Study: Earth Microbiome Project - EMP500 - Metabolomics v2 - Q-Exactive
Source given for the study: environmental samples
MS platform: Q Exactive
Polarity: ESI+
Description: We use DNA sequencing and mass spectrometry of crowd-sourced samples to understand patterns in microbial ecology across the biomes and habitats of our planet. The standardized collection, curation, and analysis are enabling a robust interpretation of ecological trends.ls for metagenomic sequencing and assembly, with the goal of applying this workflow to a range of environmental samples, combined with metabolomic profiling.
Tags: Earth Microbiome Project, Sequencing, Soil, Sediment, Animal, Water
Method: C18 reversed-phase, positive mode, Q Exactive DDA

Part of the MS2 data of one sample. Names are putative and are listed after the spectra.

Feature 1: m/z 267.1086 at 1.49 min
70.065 5 C4H8N+ loss of C7H7N3O4
84.081 5 C5H10N+ loss of C6H5N3O4
86.096 6 C5H12N+ loss of C6H3N3O4
120.081 29 C8H10N+ loss of C3H5N3O4
121.084 5
129.102 4
159.092 3
170.060 7
206.079 15 C9H10N4O2+•
207.087 61 C9H11N4O2+ loss of C2H4O2
231.087 3
249.098 100 C11H13N4O3+ loss of H2O
267.109 7 precursor
Feature 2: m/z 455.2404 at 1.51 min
58.065 10 C3H8N+
70.065 4 C4H8N+
72.081 5 C4H10N+
86.096 40 C5H12N+
95.060 4
110.071 35 C5H8N3+
120.081 4
141.102 19 C7H13N2O+
156.077 100 C6H10N3O2+
159.091 7 C10H11N2+
183.148 3
213.123 6 C10H17N2O3+
342.151 5
351.111 4
455.242 9 precursor
Feature 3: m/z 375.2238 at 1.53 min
56.077 4
60.045 6 C2H6NO+
63.054 5
70.065 12 C4H8N+
72.081 65 C4H10N+
84.081 17 C5H10N+
84.886 5
86.096 100 C5H12N+
87.056 6 C3H7N2O+
116.070 6 C5H10NO2+
129.102 46 C6H13N2O+
134.081 6 C5H12NO3+
159.113 12 C7H15N2O2+
173.128 85 C8H17N2O2+
175.107 36 C7H15N2O3+
175.120 5
187.144 6 C9H19N2O2+ loss of C7H12N2O4
189.123 9 C8H17N2O3+ loss of C8H14N2O3
201.123 35 C9H17N2O3+ loss of C7H14N2O3
Feature 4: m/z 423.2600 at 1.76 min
63.035 4
70.065 100 C4H8N+
72.081 7 C4H10N+
84.081 10 C5H10N+
86.096 58 C5H12N+
90.055 5 C3H8NO2+
98.060 9 C5H8NO+
102.055 4 C4H8NO2+
110.071 7 C5H8N3+
116.070 11 C5H10NO2+
119.049 4
120.081 25 C8H10N+
126.055 15 C6H8NO2+
128.065 3
129.102 34 C6H13N2O+
136.076 60 C8H10NO+
156.035 7
183.149 33 C10H19N2O+
195.112 5 C10H15N2O2+
209.102 6
211.144 34 C11H19N2O2+
213.123 65 C10H17N2O3+
216.112 4 C12H14N3O+
219.149 14 C13H19N2O+
233.164 8 C14H21N2O+ loss of C7H14N2O4
249.159 46 C14H21N2O2+ loss of C7H14N2O3
277.154 8 C15H21N2O3+ loss of C6H14N2O2
310.176 31 C15H24N3O4+ loss of C6H11NO
Feature 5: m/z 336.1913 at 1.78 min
70.065 45 C4H8N+
72.081 38 C4H10N+
84.081 3
86.096 9 C5H12N+
91.054 11 C7H7+
119.050 8 C8H7O+
120.081 100 C8H10N+
124.087 19 C6H10N3+
136.076 69 C8H10NO+
147.044 6 C9H7O2+ loss of C8H19N3O2
170.092 32 C7H12N3O2+ loss of C10H14O2
183.149 5 C10H19N2O+ loss of C7H7NO3
189.123 5 C8H17N2O3+ loss of C9H9NO
219.149 54 C13H19N2O+ loss of C4H7NO3
235.119 4
247.144 10 C14H19N2O2+ loss of C3H7NO2
255.140 19
281.123 4
299.135 4
Feature 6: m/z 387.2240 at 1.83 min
70.065 32 C4H8N+
72.081 19 C4H10N+
74.060 15 C3H8NO+
84.081 13 C5H10N+
86.096 100 C5H12N+
110.071 8 C5H8N3+
112.087 9 C5H10N3+
116.071 96 C5H10NO2+
120.081 8 C8H10N+
129.102 14 C6H13N2O+
143.117 19 C7H15N2O+
144.102 11 C7H14NO2+
161.128 15 C7H17N2O2+
171.113 10 C8H15N2O2+
173.092 42 C7H13N2O3+
173.128 28 C8H17N2O2+
175.119 19 C6H15N4O2+
183.113 15 C9H15N2O2+
185.165 9 C10H21N2O+
187.108 25 C8H15N2O3+
187.144 28 C9H19N2O2+
199.181 12 C11H23N2O+ loss of C6H8N2O5
201.123 19 C9H17N2O3+ loss of C8H14N2O3
213.159 8 C11H21N2O2+ loss of C6H10N2O4
217.119 12 C9H17N2O4+ loss of C8H14N2O2
254.150 13 C12H20N3O3+ loss of C5H11NO3
369.210 6
387.224 7 precursor
Feature 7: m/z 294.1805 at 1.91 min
70.065 8
72.081 6
84.081 100 C5H10N+
86.096 19
101.107 6 C5H13N2+ loss of C10H11NO3
110.071 5
120.081 21 C8H10N+ loss of C7H14N2O3
127.112 3
129.102 36 C6H13N2O+ loss of C9H11NO2
130.086 12 C6H12NO2+ loss of C9H12N2O
141.048 3
147.113 15 C6H15N2O2+ loss of C9H9NO
177.102 5
277.154 6 C15H21N2O3+ loss of NH3
294.181 17 precursor
Feature 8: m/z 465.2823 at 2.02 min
70.065 70 C4H8N+
72.081 19 C4H10N+
84.081 8 C5H10N+
86.096 17 C5H12N+
110.071 100 C5H8N3+
116.071 5 C5H10NO2+
120.081 14 C8H10N+
129.102 12 C6H13N2O+
136.076 4 C8H10NO+
164.119 4
169.134 55 C9H17N2O+
197.128 31 C10H17N2O2+
201.087 4 C8H13N2O4+
209.139 9 C10H17N4O+
217.108 7 C11H13N4O+
219.149 4 C13H19N2O+
223.155 6 C11H19N4O+
231.171 7 C11H23N2O3+
235.119 61 C11H15N4O2+
237.135 8 C11H17N4O2+
288.182 9 C15H22N5O+ loss of C7H15NO4
289.092 5
316.176 39 C16H22N5O2+ loss of C6H15NO3
328.223 16 C16H30N3O4+ loss of C6H7N3O
332.208 6 C17H26N5O2+ loss of C5H11NO3
350.218 8 C17H28N5O3+ loss of C5H9NO2
447.271 55 C22H35N6O4+ loss of H2O
465.281 12 precursor
Feature 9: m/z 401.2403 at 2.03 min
70.065 32 C4H8N+
72.081 11 C4H10N+
74.060 6 C3H8NO+
84.045 5 C4H6NO+
84.081 19 C5H10N+
86.096 71 C5H12N+
110.071 6 C5H8N3+
112.087 4
116.071 100 C5H10NO2+
129.102 8 C6H13N2O+
130.086 4
142.123 8 C8H16NO+
145.097 4 C6H13N2O2+
157.134 5 C8H17N2O+
171.112 4 C8H15N2O2+
175.119 9 C6H15N4O2+
187.108 63 C8H15N2O3+
187.144 20 C9H19N2O2+
197.128 58 C10H17N2O2+
215.139 11 C10H19N2O3+ loss of C8H14N2O3
268.165 27 C13H22N3O3+ loss of C5H11NO3
286.177 7 C13H24N3O4+ loss of C5H9NO2
Feature 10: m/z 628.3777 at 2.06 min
60.045 4
70.065 47 C4H8N+
72.081 73 C4H10N+
86.096 20 C5H12N+
87.055 3
112.087 23 C5H10N3+
113.071 5 C5H9N2O+
115.086 18 C5H11N2O+
116.071 26 C5H10NO2+
127.086 4
129.102 6 C6H13N2O+
157.097 9 C7H13N2O2+
172.108 17 C7H14N3O2+
173.128 100 C8H17N2O2+
175.118 4 C6H15N4O2+
197.103 14 C8H13N4O2+
201.123 42 C9H17N2O3+
213.122 5
255.144 9
268.176 4
296.171 19
300.192 7
513.315 5
531.325 7 C22H43N8O7+ loss of C5H7NO
628.376 47 precursor
Feature 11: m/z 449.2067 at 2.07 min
56.050 15 C3H6N+
61.011 6 C2H5S+
70.065 10 C4H8N+
72.081 6 C4H10N+
86.096 33 C5H12N+
88.039 3
90.055 5 C3H8NO2+
98.096 4
104.053 78 C4H10NS+
110.071 4
113.071 3
116.071 5 C5H10NO2+
120.080 3
129.102 3
136.076 5 C8H10NO+
148.060 5 C5H10NO4+
169.133 4 C9H17N2O+
170.044 6 C7H8NO4+
172.115 50 C9H18NS+
187.072 5
201.124 4
205.081 21 C7H13N2O5+
217.137 100 C10H21N2OS+
229.119 8
245.132 26 C11H21N2O2S+
279.100 3
318.165 4 C13H24N3O6+ loss of C5H9NOS
360.157 9 C15H26N3O5S+ loss of C3H7NO2
Feature 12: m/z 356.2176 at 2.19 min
70.065 100 C4H8N+
72.081 12 C4H10N+
84.044 5 C4H6NO+
84.081 12 C5H10N+
86.096 39 C5H12N+
98.060 6 C5H8NO+
110.071 13
116.071 4 C5H10NO2+
120.080 5
126.054 4 C6H8NO2+
129.102 7 C6H13N2O+
136.076 3
146.081 41 C6H12NO3+
156.077 4
183.149 32 C10H19N2O+ loss of C7H11NO4
211.144 25 C11H19N2O2+ loss of C6H11NO3
243.134 53 C11H19N2O4+ loss of C6H11NO
356.215 5 precursor
Feature 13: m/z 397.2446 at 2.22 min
70.065 63 C4H8N+
72.081 3
84.081 3
86.096 18 C5H12N+
116.070 22 C5H10NO2+
120.081 3
129.102 4
141.102 5 C7H13N2O+
157.134 5 C8H17N2O+
169.097 7 C8H13N2O2+
213.123 100 C10H17N2O3+ loss of C9H16N2O2
Feature 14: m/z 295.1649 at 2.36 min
70.065 7 C4H8N+
72.081 18 C4H10N+
86.096 5 C5H12N+
91.054 5 C7H7+
119.049 6 C8H7O+ loss of C7H16N2O3
120.081 7 C8H10N+ loss of C7H13NO4
130.086 4
132.102 19 C6H14NO2+ loss of C9H9NO2
136.076 100 C8H10NO+ loss of C7H13NO3
235.144 3
295.165 3 precursor
Feature 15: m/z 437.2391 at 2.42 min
60.045 12 C2H6NO+
70.065 11 C4H8N+
72.081 17 C4H10N+
84.044 4
84.081 5 C5H10N+
86.096 100 C5H12N+
104.053 7
110.071 6 C5H8N3+
120.081 92 C8H10N+
129.102 8 C6H13N2O+
136.076 22 C8H10NO+
158.100 8
159.076 5 C6H11N2O3+
177.087 25 C6H13N2O4+
201.123 4 C9H17N2O3+
203.121 13
231.116 4
233.165 67 C14H21N2O+
249.159 13 C14H21N2O2+ loss of C7H12N2O4
261.159 15 C15H21N2O2+ loss of C6H12N2O4
Feature 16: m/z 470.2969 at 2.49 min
70.065 100 C4H8N+
72.081 9 C4H10N+
84.044 8 C4H6NO+
84.081 17 C5H10N+
86.096 77 C5H12N+
98.060 7 C5H8NO+
101.071 14 C4H9N2O+
110.071 6 C5H8N3+
116.070 7 C5H10NO2+
120.081 4
124.087 4
126.055 4
129.102 22 C6H13N2O+
130.050 17 C5H8NO3+
130.086 3
136.075 5 C8H10NO+
147.076 58 C5H11N2O3+
183.149 67 C10H19N2O+
199.180 7 C11H23N2O+
211.144 58 C11H19N2O2+
226.119 4 C10H16N3O3+
227.099 4
227.175 4
243.134 4
260.160 23 C11H22N3O4+
324.228 13 C17H30N3O3+ loss of C5H10N2O3
357.213 26 C16H29N4O5+ loss of C6H11NO
470.296 37 precursor
Feature 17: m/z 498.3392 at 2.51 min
60.056 6
70.065 57 C4H8N+
72.081 13 C4H10N+
84.044 7 C4H6NO+
84.081 10 C5H10N+
86.096 38 C5H12N+
110.071 9 C5H8N3+
112.087 19 C5H10N3+
115.086 6 C5H11N2O+
116.070 20 C5H10NO2+
120.081 9 C8H10N+
129.102 8 C6H13N2O+
136.075 4 C8H10NO+
140.082 6 C6H10N3O+
157.108 21 C6H13N4O+
183.149 23 C10H19N2O+
211.144 9 C11H19N2O2+
213.122 5 C10H17N2O3+
225.171 61 C11H21N4O+
229.155 5 C11H21N2O3+
242.197 10 C11H24N5O+
253.165 15 C12H21N4O2+
270.193 6
355.281 10 C17H35N6O2+ loss of C6H9NO3
383.277 7
401.286 11 C18H37N6O4+ loss of C5H7NO
481.311 5 C23H41N6O5+ loss of NH3
498.339 100 precursor
Feature 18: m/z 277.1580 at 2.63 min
56.050 4 C3H6N+
69.070 7 C5H9+
70.065 4 C4H8N+
84.044 10 C4H6NO+ loss of C8H19NO2S
86.096 100 C5H12N+ loss of C7H13NO3S
104.053 20 C4H10NS+ loss of C8H15NO3
120.081 28 C8H10N+ loss of C4H15NO3S
136.076 6 C8H10NO+ loss of C4H15NO2S
147.047 16 C6H11O2S+ loss of C6H14N2O
164.074 61 C6H14NO2S+ loss of C6H11NO
166.086 14
169.133 4 C9H17N2O+ loss of C3H8O2S
231.113 6
277.158 3 precursor
Feature 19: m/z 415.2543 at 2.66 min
70.065 29 C4H8N+
72.081 51 C4H10N+
84.044 4 C4H6NO+
84.081 10 C5H10N+
86.096 100 C5H12N+
89.060 7 C4H9O2+
110.071 6 C5H8N3+
112.087 3
116.070 40 C5H10NO2+
120.081 8 C8H10N+
129.102 12 C6H13N2O+
159.113 27 C7H15N2O2+
173.128 7 C8H17N2O2+
183.113 5 C9H15N2O2+
185.165 3
187.107 26 C8H15N2O3+
189.123 7 C8H17N2O3+
199.180 14 C11H23N2O+
201.123 8 C9H17N2O3+
215.139 4 C10H19N2O3+
225.170 5 C11H21N4O+ loss of C8H14O5
227.175 7 C12H23N2O2+ loss of C7H12N2O4
229.155 12 C11H21N2O3+ loss of C8H14N2O3
282.181 6 C14H24N3O3+ loss of C5H11NO3
300.192 4 C14H26N3O4+ loss of C5H9NO2
Feature 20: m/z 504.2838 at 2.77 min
56.050 3
70.065 24 C4H8N+
72.081 10 C4H10N+
83.060 3
84.044 47 C4H6NO+
84.081 11 C5H10N+
86.096 70 C5H12N+
101.071 100 C4H9N2O+
110.071 4 C5H8N3+
116.070 25 C5H10NO2+
120.081 80 C8H10N+
129.102 12 C6H13N2O+
136.075 4 C8H10NO+
141.102 3
159.091 4 C10H11N2+
165.102 6 C9H13N2O+
181.097 3
209.092 4
226.118 41 C10H16N3O3+
227.102 37 C10H15N2O4+
233.165 44 C14H21N2O+
244.129 7 C10H18N3O4+
261.159 20 C15H21N2O2+
276.134 11 C14H18N3O3+
389.217 10 C20H29N4O4+ loss of C5H9NO2
Feature 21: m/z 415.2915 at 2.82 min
70.065 19 C4H8N+
72.081 23 C4H10N+
84.045 4 C4H6NO+
84.081 9 C5H10N+
86.096 100 C5H12N+
110.071 3 C5H8N3+
116.070 7 C5H10NO2+
120.081 8 C8H10N+
129.102 13 C6H13N2O+
185.165 8
189.123 10 C8H17N2O3+
199.180 25 C11H23N2O+
203.139 4
213.159 5
227.175 13 C12H23N2O2+ loss of C8H16N2O3
Feature 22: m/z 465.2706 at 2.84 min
70.065 21 C4H8N+
72.081 39 C4H10N+
74.060 5 C3H8NO+
84.044 4
84.081 6 C5H10N+
86.096 53 C5H12N+
110.071 6 C5H8N3+
116.070 4
120.081 33 C8H10N+
129.102 7 C6H13N2O+
132.102 14 C6H14NO2+
136.076 100 C8H10NO+
143.118 4
157.133 5 C8H17N2O+
166.086 6 C9H12NO2+
171.113 5 C8H15N2O2+
185.165 3
201.123 3
203.139 23 C9H19N2O3+
229.118 5 C10H17N2O4+
233.165 9 C14H21N2O+
235.144 72 C13H19N2O2+
237.123 4
261.160 7 C15H21N2O2+
263.139 29 C14H19N2O3+
334.175 6 C17H24N3O4+ loss of C6H13NO2

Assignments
1 (267.1086): Ion formula probably C11H15N4O4+.
2 (455.2404): C23H31N6O4+; most likely C23H30N6O4 as [M+H]+. No structure assigned.
Possible structures for C23H30N6O4 [M+H]+ (probability): 49% CCC(C)C(N)C(=O)NC(Cc1c[nH]c2ccccc12)C(=O)NC(Cc1cnc[nH]1)C(=O)O; 10% CC(C)CC(N)C(=O)NC(Cc1c[nH]c2ccccc12)C(=O)NC(Cc1cnc[nH]1)C(=O)O; 41% none of these
3 (375.2238): C16H31N4O6+; most likely C16H30N4O6 as [M+H]+. No structure assigned. Class: Polypeptides.
4 (423.2600): C21H35N4O5+; most likely C21H34N4O5 as [M+H]+. No structure assigned. Class: Polypeptides. Confidence 0.96.
Possible structures for C21H34N4O5 [M+H]+ (probability): 12% CC(C)CC(N)C(=O)N1CCCC1C(=O)N1CCCC1C(=O)N1CCCC1C(=O)O (in silico); 9% CCC(C)C(N)C(=O)N1CCCC1C(=O)N1CCCC1C(=O)N1CCCC1C(=O)O (in silico); 79% none of these
5 (336.1913): C17H26N3O4+; most likely C17H25N3O4 as [M+H]+. No structure assigned.
6 (387.2240): C17H31N4O6+; most likely C17H30N4O6 as [M+H]+. No structure assigned. Class: Polypeptides. Confidence 0.93.
Possible structures for C17H30N4O6 [M+H]+ (probability): 16% CCC(C)C(N)C(=O)NC(CO)C(=O)NC(C)C(=O)N1CCCC1C(=O)O (in silico); 84% none of these
7 (294.1805): Level 3: related to the [M+H]+ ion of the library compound, NCCCCC(NC(=O)Cc1ccccc1)C(=O)O, with +CH3N (+29.0265 Da). Likely C15H23N3O3, observed as [M+H]+. The link is tentative.
8 (465.2823): C22H37N6O5+; most likely C22H36N6O5 as [M+H]+. No structure assigned. Confidence 0.93.
9 (401.2403): C18H33N4O6+; most likely C18H32N4O6 as [M+H]+. No structure assigned. Class: Polypeptides.
Possible structures for C18H32N4O6 [M+H]+ (probability): 13% CC(C)CC(N)C(=O)NC(C(=O)NC(C)C(=O)N1CCCC1C(=O)O)C(C)O (in silico); 6% CCC(C)C(N)C(=O)NC(C(=O)NC(C)C(=O)N1CCCC1C(=O)O)C(C)O (in silico); 81% none of these
10 (628.3777): C27H50N9O8+; most likely C27H49N9O8 as [M+H]+. No structure assigned.
11 (449.2067): C18H33N4O7S+; most likely C18H32N4O7S as [M+H]+. No structure assigned. Confidence 0.99.
Possible structures for C18H32N4O7S [M+H]+ (probability): 11% CSCCC(N)C(=O)NC(CC(C)C)C(=O)NC(CC(=O)O)C(=O)NC(C)C(=O)O (in silico); 89% none of these
12 (356.2176): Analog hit: diprotin A | CCC(C)C(N)C(=O)N1CCCC1C(=O)NC(C(=O)O)C(C)CC | [M+H]+ | delta +13.9793 | +O -H2. Ion C17H30N3O5+, neutral C17H29N3O5. Most simply CH2 oxidized to a carbonyl, position undetermined. The scaffold is a hypothesis.
13 (397.2446): C19H33N4O5+; most likely C19H32N4O5 as [M+H]+. No structure assigned. Class: Polypeptides.
Possible structures for C19H32N4O5 [M+H]+ (probability): 9% CC(C)CC(NC(=O)C(C)N)C(=O)N1CCCC1C(=O)N1CCCC1C(=O)O (in silico); 7% CCC(C)C(NC(=O)C(C)N)C(=O)N1CCCC1C(=O)N1CCCC1C(=O)O (in silico); 3% CC(C)CC(N)C(=O)NC(C)C(=O)N1CCCC1C(=O)N1CCCC1C(=O)O (in silico); 81% none of these
14 (295.1649): C15H23N2O4+; most likely C15H22N2O4 as [M+H]+. No structure assigned. Class: Carboxylic acids and derivatives.
15 (437.2391): C21H33N4O6+; most likely C21H32N4O6 as [M+H]+. No structure assigned.
Possible structures for C21H32N4O6 [M+H]+ (probability): 13% CC(C)CC(NC(=O)C(N)Cc1ccccc1)C(=O)NC(C)C(=O)NC(CO)C(=O)O (in silico); 4% CCC(C)C(NC(=O)C(N)Cc1ccccc1)C(=O)NC(C)C(=O)NC(CO)C(=O)O (in silico); 83% none of these
16 (470.2969): C22H40N5O6+; most likely C22H39N5O6 as [M+H]+. No structure assigned. Class: Polypeptides.
17 (498.3392): C23H44N7O5+; most likely C23H43N7O5 as [M+H]+. No structure assigned. Confidence 0.98.
18 (277.1580): Level 3: related to the [M+H]+ ion of Leu-met, CSCCC(NC(=O)C(N)CC(C)C)C(=O)O, with +CH2 (+14.0157 Da). Likely C12H24N2O3S, observed as [M+H]+. Probably one more CH2 (methylated form or homolog); the site is not known. Treat the relationship as a lead only.
19 (415.2543): C19H35N4O6+; most likely C19H34N4O6 as [M+H]+. No structure assigned.
20 (504.2838): C25H38N5O6+; most likely C25H37N5O6 as [M+H]+. No structure assigned. Class: Carboxylic acids and derivatives. Confidence 0.99.
Possible structures for C25H37N5O6 [M+H]+ (probability): 19% CC(C)CC(NC(=O)C(N)Cc1ccccc1)C(=O)NC(CCC(N)=O)C(=O)N1CCCC1C(=O)O (in silico); 81% none of these
21 (415.2915): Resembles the [M+H]+ spectrum of isoleucylisoleucyllysine (CCC(C)C(N)C(=O)NC(C(=O)NC(CCCCN)C(=O)O)C(C)CC, m/z 373.2809); the precursor differs by +C2H2O. Formula C20H38N4O5, [M+H]+. The scaffold is a hypothesis.
22 (465.2706): C23H37N4O6+; most likely C23H36N4O6 as [M+H]+. No structure assigned. Confidence 0.96.
